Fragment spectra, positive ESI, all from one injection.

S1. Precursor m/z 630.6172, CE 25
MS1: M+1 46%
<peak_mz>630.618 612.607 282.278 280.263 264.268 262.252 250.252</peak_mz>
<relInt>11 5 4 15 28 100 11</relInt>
<assignment>"C42H80NO2+ (precursor)" "C42H78NO+" "C18H36NO+" "C18H34NO+" "" "C18H32N+" "C17H32N+"</assignment>
What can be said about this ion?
The ion is C42H80NO2+. Likely class: Fatty Acyls. (p = 1.00). Retention 13.4 min.

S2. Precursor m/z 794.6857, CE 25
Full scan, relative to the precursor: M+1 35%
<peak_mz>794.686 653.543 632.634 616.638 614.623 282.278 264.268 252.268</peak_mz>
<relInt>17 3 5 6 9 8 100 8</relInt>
<assignment>"C48H92NO7+ (precursor)" "" "C42H82NO2+" "C42H82NO+" "C42H80NO+" "C18H36NO+" "C18H34N+" "C17H34N+"</assignment>
What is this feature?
C48H92NO7+; most likely C48H93NO8 as [M+H-H2O]+. No structure assigned. Likely class: Sphingolipids. (p = 0.98). Retention 13.5 min.

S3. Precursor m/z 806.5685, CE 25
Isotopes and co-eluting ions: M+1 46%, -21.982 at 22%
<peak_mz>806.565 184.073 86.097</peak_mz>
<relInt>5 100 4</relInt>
<assignment>"C46H81NO8P+ (precursor)" "C5H15NO4P+" "C5H12N+"</assignment>
Best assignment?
Fragments are those of a phosphatidylcholine. Mass fits PC 38:6, C46H80NO8P, as [M+H]+. Retention 13.5 min.

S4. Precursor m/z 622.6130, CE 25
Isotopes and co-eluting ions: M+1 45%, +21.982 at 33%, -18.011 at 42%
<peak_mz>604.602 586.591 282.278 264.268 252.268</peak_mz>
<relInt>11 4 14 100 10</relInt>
<assignment>"C40H78NO2+" "" "C18H36NO+" "C18H34N+" "C17H34N+"</assignment>
What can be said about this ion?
Cer 18:1;O2/22:0, C40H79NO3, [M+H]+; ceramide by its class-specific fragments. Retention 13.5 min.

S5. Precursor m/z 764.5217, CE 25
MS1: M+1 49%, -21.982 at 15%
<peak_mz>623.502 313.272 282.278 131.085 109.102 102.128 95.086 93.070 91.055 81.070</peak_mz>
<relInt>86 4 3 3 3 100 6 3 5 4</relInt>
<assignment>"" "" "" "" "" "C6H16N+" "C7H11+" "" "C7H7+" "C6H9+"</assignment>
Which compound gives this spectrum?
Level 3: PE 38:6 | C43H74NO8P | [M+H]+. Retention 13.5 min.

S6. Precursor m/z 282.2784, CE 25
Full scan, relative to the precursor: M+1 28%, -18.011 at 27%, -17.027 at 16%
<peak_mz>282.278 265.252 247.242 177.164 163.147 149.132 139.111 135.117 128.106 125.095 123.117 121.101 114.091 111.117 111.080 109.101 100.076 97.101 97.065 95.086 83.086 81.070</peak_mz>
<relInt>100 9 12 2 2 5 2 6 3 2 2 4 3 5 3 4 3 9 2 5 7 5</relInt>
<assignment>"C18H36NO+ (precursor)" "C18H33O+" "C18H31+" "" "" "C11H17+" "" "C10H15+" "C7H14NO+" "" "C9H15+" "C9H13+" "C6H12NO+" "C8H15+" "C7H11O+" "C8H13+" "C5H10NO+" "C7H13+" "C6H9O+" "C7H11+" "C6H11+" "C6H9+"</assignment>
What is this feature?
The ion is C18H36NO+. Likely class: Fatty Acyls. (p = 1.00). Retention 13.5 min.

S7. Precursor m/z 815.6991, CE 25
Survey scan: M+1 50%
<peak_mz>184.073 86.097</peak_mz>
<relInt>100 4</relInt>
<assignment>"C5H15NO4P+" ""</assignment>
Annotation?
Lipid SM 42:1;O2 (C47H95N2O6P, [M+H]+); chains and positions are not fixed. (p = 0.92). Retention 13.5 min.

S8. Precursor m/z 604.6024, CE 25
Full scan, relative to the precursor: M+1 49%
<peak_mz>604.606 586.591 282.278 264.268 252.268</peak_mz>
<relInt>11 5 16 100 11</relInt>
<assignment>"C40H78NO2+ (precursor)" "C40H76NO+" "C18H36NO+" "C18H34N+" "C17H34N+"</assignment>
What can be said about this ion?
Head-group and chain ions give ceramide: Cer 18:1;O2/22:0, C40H79NO3, [M+H-H2O]+. Double-bond positions are not determined. Retention 13.5 min.

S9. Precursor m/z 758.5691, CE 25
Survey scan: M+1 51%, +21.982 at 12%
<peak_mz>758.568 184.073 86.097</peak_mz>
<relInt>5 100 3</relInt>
<assignment>"C42H81NO8P+ (precursor)" "C5H15NO4P+" ""</assignment>
What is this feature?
Lipid PC 34:2 (C42H80NO8P, [M+H]+); chains and positions are not fixed. (p = 0.99). Retention 13.5 min.

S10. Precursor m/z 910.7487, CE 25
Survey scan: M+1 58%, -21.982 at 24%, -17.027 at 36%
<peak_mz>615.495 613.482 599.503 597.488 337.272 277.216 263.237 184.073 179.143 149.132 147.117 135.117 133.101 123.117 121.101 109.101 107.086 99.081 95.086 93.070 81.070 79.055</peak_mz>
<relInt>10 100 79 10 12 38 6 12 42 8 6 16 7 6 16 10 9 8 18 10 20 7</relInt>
<assignment>"" "C39H65O5+" "C39H67O4+" "C39H65O4+" "" "C18H29O2+" "C18H31O+" "C9H12O4+•" "C12H19O+" "C11H17+" "C11H15+" "C10H15+" "C10H13+" "C9H15+" "C9H13+" "C8H13+" "C8H11+" "C6H11O+" "C7H11+" "C7H9+" "C6H9+" "C6H7+"</assignment>
What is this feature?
Ion formula probably C57H100NO7+. Retention 13.5 min.

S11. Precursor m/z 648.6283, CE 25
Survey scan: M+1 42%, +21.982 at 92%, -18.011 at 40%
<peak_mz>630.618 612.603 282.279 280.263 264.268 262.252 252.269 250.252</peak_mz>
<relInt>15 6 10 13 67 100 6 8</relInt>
<assignment>"C42H80NO2+" "" "C18H36NO+" "C18H34NO+" "C18H34N+" "C18H32N+" "C17H34N+" ""</assignment>
Identity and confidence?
Cer 42:2;O2, C42H81NO3, [M+H]+; ceramide by its class-specific fragments. Only the total of carbons and double bonds is known. Retention 13.5 min.

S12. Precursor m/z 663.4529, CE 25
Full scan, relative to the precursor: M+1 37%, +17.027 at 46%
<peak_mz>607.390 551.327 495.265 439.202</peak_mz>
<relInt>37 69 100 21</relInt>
<assignment>"C38H56O4P+" "C34H48O4P+" "C30H40O4P+" "C26H32O4P+"</assignment>
Identity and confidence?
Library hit: Tris(2,4-di-tert-butylphenyl)phosphate; C42H63O4P; [M+H]+; CC(C)(C)c1ccc(OP(=O)(Oc2ccc(C(C)(C)C)cc2C(C)(C)C)Oc2ccc(C(C)(C)C)cc2C(C)(C)C)c(C(C)(C)C)c1. Class: Organic phosphoric acids and derivatives. Retention 13.5 min.

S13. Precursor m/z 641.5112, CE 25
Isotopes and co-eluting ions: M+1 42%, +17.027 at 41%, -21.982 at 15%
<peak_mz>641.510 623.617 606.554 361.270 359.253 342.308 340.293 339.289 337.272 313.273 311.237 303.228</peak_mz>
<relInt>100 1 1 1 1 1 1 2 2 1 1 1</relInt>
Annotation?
No confident match or formula. Retention 13.6 min.

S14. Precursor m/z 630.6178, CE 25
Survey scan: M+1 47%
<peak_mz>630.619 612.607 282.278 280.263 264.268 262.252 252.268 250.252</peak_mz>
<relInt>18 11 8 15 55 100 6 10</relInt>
<assignment>"C42H80NO2+ (precursor)" "C42H78NO+" "C18H36NO+" "C18H34NO+" "C18H34N+" "C18H32N+" "" "C17H32N+"</assignment>
Annotation?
The ion is C42H80NO2+. Likely class: Fatty Acyls. (p = 1.00). Retention 13.6 min.

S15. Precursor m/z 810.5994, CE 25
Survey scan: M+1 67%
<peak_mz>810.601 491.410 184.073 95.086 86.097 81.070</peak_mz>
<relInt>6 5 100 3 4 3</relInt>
<assignment>"C46H85NO8P+ (precursor)" "C31H55O4+" "C5H15NO4P+" "" "C5H12N+" ""</assignment>
Best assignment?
phosphatidylcholine; PC 38:4; C46H84NO8P; [M+H]+. Retention 13.6 min.

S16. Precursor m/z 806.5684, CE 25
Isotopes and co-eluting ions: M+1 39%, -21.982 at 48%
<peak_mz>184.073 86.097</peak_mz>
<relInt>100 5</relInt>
<assignment>"C5H15NO4P+" "C5H12N+"</assignment>
Identity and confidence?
Lipid: PC 38:6 (C46H80NO8P, [M+H]+). Retention 13.6 min.

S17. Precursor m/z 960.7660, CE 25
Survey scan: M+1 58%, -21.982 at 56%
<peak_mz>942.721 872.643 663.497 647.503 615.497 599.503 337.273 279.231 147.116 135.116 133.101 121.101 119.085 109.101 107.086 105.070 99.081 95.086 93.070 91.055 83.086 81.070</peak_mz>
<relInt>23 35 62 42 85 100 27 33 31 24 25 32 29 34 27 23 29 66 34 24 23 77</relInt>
<assignment>"" "" "C43H67O5+" "C43H67O4+" "C39H67O5+" "C39H67O4+" "" "C18H31O2+" "C11H15+" "C10H15+" "C10H13+" "C9H13+" "C9H11+" "C8H13+" "C8H11+" "C8H9+" "" "C7H11+" "C7H9+" "C7H7+" "" ""</assignment>
Annotation?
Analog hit: TG 58:10 | [M+NH4]+ | delta +15.9949 | +O. Likely C61H98O7, observed as [M+NH4]+. Treat the relationship as a lead only. Retention 13.6 min.

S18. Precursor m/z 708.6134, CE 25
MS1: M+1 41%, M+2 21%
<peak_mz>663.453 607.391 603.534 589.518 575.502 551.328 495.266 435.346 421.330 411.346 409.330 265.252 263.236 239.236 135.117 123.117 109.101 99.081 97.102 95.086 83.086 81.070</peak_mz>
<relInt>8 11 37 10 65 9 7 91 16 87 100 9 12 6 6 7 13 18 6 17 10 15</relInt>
<assignment>"" "" "C39H71O4+" "C38H69O4+" "C37H67O4+" "" "" "C27H47O4+" "C26H45O4+" "C25H47O4+" "C25H45O4+" "C18H33O+" "C18H31O+" "" "C10H15+" "C9H15+" "C8H13+" "C6H11O+" "C7H13+" "C7H11+" "C6H11+" "C6H9+"</assignment>
What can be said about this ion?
Level 3: TG 40:2 | C43H78O6 | [M+NH4]+. Retention 13.6 min.

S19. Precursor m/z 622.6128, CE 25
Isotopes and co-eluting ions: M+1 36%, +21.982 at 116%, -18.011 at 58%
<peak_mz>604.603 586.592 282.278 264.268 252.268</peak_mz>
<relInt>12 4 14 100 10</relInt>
<assignment>"C40H78NO2+" "" "C18H36NO+" "C18H34N+" "C17H34N+"</assignment>
What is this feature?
ceramide; Cer 18:1;O2/22:0; C40H79NO3; [M+H]+. Retention 13.6 min.

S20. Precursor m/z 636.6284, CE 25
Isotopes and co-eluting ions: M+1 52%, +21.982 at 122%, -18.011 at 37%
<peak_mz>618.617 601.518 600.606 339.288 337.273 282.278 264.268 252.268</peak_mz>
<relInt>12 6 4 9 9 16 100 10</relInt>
<assignment>"C41H80NO2+" "" "C41H78NO+" "C21H39O3+" "" "C18H36NO+" "C18H34N+" "C17H34N+"</assignment>
Which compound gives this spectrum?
Fragments are those of a ceramide. Mass fits Cer 18:1;O2/23:0, C41H81NO3, as [M+H]+. Retention 13.6 min.

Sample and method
Source: Mus musculus
Acquired on: Thermo Q Exactive Plus Orbitrap
Genotype: wild type
Method: positive mode, reversed phase C18
Material: liver
Treatment: 24 h fasting, no NAC
Sample: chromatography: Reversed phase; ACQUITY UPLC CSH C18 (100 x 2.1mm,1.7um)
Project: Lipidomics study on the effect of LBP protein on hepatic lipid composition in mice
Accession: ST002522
